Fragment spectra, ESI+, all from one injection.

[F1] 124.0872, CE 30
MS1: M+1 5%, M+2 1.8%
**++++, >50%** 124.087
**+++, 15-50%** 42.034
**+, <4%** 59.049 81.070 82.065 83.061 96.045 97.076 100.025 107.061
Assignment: Ion C6H10N3+, likely [M+H]+ of C6H9N3; structure open. tR 257 s.
Assigned peaks: 42.034 C2H4N+ (loss of C4H6N2); 83.061 C4H7N2+ (loss of C2H3N); 124.087 C6H10N3+ (precursor)
Possible structures for C6H9N3 [M+H]+ (probability): 2,4,6-trimethyl-1,3,5-triazine, Cc1nc(C)nc(C)n1 (43%); 3,3'-Iminobispropanenitrile, N#CCCNCCC#N (10%); 2,5-dimethylpyrimidin-4-amine, Cc1ncc(C)c(N)n1 (3%); other (44%)

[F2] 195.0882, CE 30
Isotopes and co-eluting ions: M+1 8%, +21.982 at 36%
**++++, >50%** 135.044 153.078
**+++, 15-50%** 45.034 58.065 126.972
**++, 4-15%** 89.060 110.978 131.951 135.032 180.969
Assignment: The ion is C8H11N4O2+. tR 266 s.
Assigned peaks: 45.034 C2H5O+; 58.065 C3H8N+; 135.032 C7H5NO2+•; 153.078 C6H9N4O+ (loss of C2H2O)

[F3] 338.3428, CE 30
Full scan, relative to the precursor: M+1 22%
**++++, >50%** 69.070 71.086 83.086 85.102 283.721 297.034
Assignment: The ion is C22H44NO+. tR 256 s.
Assigned peaks: 69.070 C5H9+; 71.086 C5H11+; 83.086 C6H11+; 85.102 C6H13+

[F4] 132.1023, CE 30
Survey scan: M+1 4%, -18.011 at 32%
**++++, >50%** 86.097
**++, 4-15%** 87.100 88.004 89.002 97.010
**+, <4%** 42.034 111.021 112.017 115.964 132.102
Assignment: Ion C6H14NO2+, likely [M+H]+ of C6H13NO2; structure open. Class: Carboxylic acids and derivatives. tR 261 s.
Assigned peaks: 86.097 C5H12N+ (loss of CH2O2); 132.102 C6H14NO2+ (precursor)
Possible structures for C6H13NO2 [M+H]+ (probability): Leucine, CC(C)CC(N)C(=O)O (13%); Isoleucine, CCC(C)C(N)C(=O)O (6%); Norleucine, CCCCC(N)C(=O)O (4%); other (77%)

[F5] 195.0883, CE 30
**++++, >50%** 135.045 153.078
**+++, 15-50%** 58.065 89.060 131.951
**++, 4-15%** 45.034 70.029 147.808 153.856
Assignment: The ion is C8H11N4O2+. tR 256 s.
Assigned peaks: 45.034 C2H5O+; 58.065 C3H8N+; 70.029 C3H4NO+; 153.078 C6H9N4O+ (loss of C2H2O)

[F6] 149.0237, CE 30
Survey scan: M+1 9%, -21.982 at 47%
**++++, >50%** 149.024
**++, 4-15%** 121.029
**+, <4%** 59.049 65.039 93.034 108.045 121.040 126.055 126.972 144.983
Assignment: The ion is C8H5O3+. Possibly formed in the source. tR 258 s.
Assigned peaks: 65.039 C5H5+ (loss of C3O3); 93.034 C6H5O+ (loss of C2O2); 121.029 C7H5O2+ (loss of CO); 149.024 C8H5O3+ (precursor)

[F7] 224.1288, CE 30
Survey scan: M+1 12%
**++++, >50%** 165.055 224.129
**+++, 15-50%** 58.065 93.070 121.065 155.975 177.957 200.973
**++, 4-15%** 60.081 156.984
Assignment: The ion is C12H18NO3+. tR 259 s.
Assigned peaks: 58.065 C3H8N+; 60.081 C3H10N+; 93.070 C7H9+; 121.065 C8H9O+; 165.055 C9H9O3+ (loss of C3H9N); 224.129 C12H18NO3+ (precursor)

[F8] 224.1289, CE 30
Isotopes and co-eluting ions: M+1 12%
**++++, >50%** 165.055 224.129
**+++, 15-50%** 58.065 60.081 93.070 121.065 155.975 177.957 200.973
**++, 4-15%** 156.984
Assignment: The ion is C12H18NO3+. tR 267 s.
Assigned peaks: 58.065 C3H8N+; 60.081 C3H10N+; 93.070 C7H9+; 121.065 C8H9O+; 165.055 C9H9O3+ (loss of C3H9N); 224.129 C12H18NO3+ (precursor)

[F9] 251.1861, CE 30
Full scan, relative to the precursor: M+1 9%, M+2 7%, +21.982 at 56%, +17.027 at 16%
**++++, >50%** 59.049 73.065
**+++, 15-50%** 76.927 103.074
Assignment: The ion is C12H27O5+. tR 264 s.
Assigned peaks: 59.049 C3H7O+; 73.065 C4H9O+
Possible structures for C12H26O5 [M+H]+ (probability): Tetrapropylene glycol, CC(O)COC(C)COC(C)COC(C)CO (15%); CC(O)COC(C)COCC(C)OCC(C)O (6%); 2-(2-ethoxyethoxy)-1-[2-(2-methoxyethoxy)ethoxy]propane, CCOCCOC(C)COCCOCCOC (4%); other (75%)

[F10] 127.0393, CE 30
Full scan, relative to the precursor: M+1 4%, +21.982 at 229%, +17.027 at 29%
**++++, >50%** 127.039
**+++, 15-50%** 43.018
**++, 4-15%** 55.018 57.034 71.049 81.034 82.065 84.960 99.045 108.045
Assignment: The ion is C6H7O3+. tR 255 s.
Assigned peaks: 43.018 C2H3O+ (loss of C4H4O2); 55.018 C3H3O+ (loss of C3H4O2); 57.034 C3H5O+ (loss of C3H2O2); 71.049 C4H7O+ (loss of C2O2); 81.034 C5H5O+ (loss of CH2O2); 99.045 C5H7O2+ (loss of CO); 127.039 C6H7O3+ (precursor)

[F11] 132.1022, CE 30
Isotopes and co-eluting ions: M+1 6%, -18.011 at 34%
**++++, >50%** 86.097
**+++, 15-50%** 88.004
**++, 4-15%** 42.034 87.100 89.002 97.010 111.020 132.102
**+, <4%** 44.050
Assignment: Ion C6H14NO2+, likely [M+H]+ of C6H13NO2; structure open. tR 253 s.
Assigned peaks: 42.034 C2H4N+ (loss of C4H10O2); 86.097 C5H12N+ (loss of CH2O2); 132.102 C6H14NO2+ (precursor)
Possible structures for C6H13NO2 [M+H]+ (probability): Leucine, CC(C)CC(N)C(=O)O (13%); Isoleucine, CCC(C)C(N)C(=O)O (6%); Norleucine, CCCCC(N)C(=O)O (4%); other (77%)

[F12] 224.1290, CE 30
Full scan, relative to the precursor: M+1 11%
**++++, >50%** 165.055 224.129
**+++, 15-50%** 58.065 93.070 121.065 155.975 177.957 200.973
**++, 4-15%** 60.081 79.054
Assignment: The ion is C12H18NO3+. tR 254 s.
Assigned peaks: 58.065 C3H8N+; 60.081 C3H10N+; 79.054 C6H7+; 93.070 C7H9+; 121.065 C8H9O+; 165.055 C9H9O3+ (loss of C3H9N); 224.129 C12H18NO3+ (precursor)

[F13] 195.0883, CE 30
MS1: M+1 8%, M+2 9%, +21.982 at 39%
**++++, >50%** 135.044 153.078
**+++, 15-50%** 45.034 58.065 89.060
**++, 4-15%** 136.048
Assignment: The ion is C8H11N4O2+. tR 260 s.
Assigned peaks: 45.034 C2H5O+; 58.065 C3H8N+; 153.078 C6H9N4O+ (loss of C2H2O)

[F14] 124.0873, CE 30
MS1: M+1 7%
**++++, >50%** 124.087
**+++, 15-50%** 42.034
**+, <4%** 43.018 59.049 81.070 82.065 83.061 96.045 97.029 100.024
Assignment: Ion C6H10N3+, likely [M+H]+ of C6H9N3; structure open. tR 261 s.
Assigned peaks: 42.034 C2H4N+ (loss of C4H6N2); 83.061 C4H7N2+ (loss of C2H3N); 124.087 C6H10N3+ (precursor)
Possible structures for C6H9N3 [M+H]+ (probability): 2,4,6-trimethyl-1,3,5-triazine, Cc1nc(C)nc(C)n1 (43%); 3,3'-Iminobispropanenitrile, N#CCCNCCC#N (10%); 2,5-dimethylpyrimidin-4-amine, Cc1ncc(C)c(N)n1 (3%); other (44%)

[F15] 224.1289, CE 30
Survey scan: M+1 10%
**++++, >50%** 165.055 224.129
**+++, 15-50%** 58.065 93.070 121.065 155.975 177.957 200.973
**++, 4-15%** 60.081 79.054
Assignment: The ion is C12H18NO3+. tR 250 s.
Assigned peaks: 58.065 C3H8N+; 60.081 C3H10N+; 79.054 C6H7+; 93.070 C7H9+; 121.065 C8H9O+; 165.055 C9H9O3+ (loss of C3H9N); 224.129 C12H18NO3+ (precursor)

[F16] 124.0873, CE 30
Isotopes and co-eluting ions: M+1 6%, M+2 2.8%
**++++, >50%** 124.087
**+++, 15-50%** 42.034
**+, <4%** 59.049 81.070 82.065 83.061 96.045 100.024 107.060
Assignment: The ion is C6H10N3+. tR 265 s.
Assigned peaks: 42.034 C2H4N+ (loss of C4H6N2); 83.061 C4H7N2+ (loss of C2H3N); 124.087 C6H10N3+ (precursor)

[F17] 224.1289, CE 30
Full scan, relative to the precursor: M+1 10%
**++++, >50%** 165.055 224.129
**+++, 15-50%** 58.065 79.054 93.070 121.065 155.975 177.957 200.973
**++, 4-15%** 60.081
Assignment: The ion is C12H18NO3+. tR 263 s.
Assigned peaks: 58.065 C3H8N+; 60.081 C3H10N+; 79.054 C6H7+; 93.070 C7H9+; 121.065 C8H9O+; 165.055 C9H9O3+ (loss of C3H9N); 224.129 C12H18NO3+ (precursor)

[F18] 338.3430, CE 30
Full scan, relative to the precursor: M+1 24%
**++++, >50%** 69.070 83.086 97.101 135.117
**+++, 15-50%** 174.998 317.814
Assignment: Ion formula probably C22H44NO+. tR 265 s.
Assigned peaks: 69.070 C5H9+; 83.086 C6H11+; 97.101 C7H13+; 135.117 C10H15+
Possible structures for C22H43NO [M+H]+ (probability): 4-[(Z)-octadec-9-enyl]morpholine, CCCCCCCCC=CCCCCCCCCN1CCOCC1 (11%); other (89%)

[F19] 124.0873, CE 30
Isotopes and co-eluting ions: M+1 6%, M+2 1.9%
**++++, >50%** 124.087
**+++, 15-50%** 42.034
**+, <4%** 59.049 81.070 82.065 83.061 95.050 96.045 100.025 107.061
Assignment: Ion C6H10N3+, likely [M+H]+ of C6H9N3; structure open. tR 252 s.
Assigned peaks: 42.034 C2H4N+ (loss of C4H6N2); 83.061 C4H7N2+ (loss of C2H3N); 124.087 C6H10N3+ (precursor)
Possible structures for C6H9N3 [M+H]+ (probability): 2,4,6-trimethyl-1,3,5-triazine, Cc1nc(C)nc(C)n1 (43%); 3,3'-Iminobispropanenitrile, N#CCCNCCC#N (10%); 2,5-dimethylpyrimidin-4-amine, Cc1ncc(C)c(N)n1 (3%); other (44%)

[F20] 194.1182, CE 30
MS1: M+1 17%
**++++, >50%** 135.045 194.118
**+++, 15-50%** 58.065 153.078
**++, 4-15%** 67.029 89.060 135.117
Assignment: The ion is C11H16NO2+. tR 253 s.
Assigned peaks: 58.065 C3H8N+; 135.045 C8H7O2+ (loss of C3H9N); 135.117 C10H15+ (loss of CHNO2); 153.078 C8H11NO2+•; 194.118 C11H16NO2+ (precursor)

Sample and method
Instrument: Thermo Orbitrap Exploris 120
This injection: method: positive ion mode; group: thermophile; treatment: thermophilic isolate inoculated, 55 C for 48 hours; strain: isolate BR2; material: sterilized milk culture; chromatography: Reversed phase; ACQUITY UPLC HSS T3 (150 x 2.1mm,1.8um)
Title: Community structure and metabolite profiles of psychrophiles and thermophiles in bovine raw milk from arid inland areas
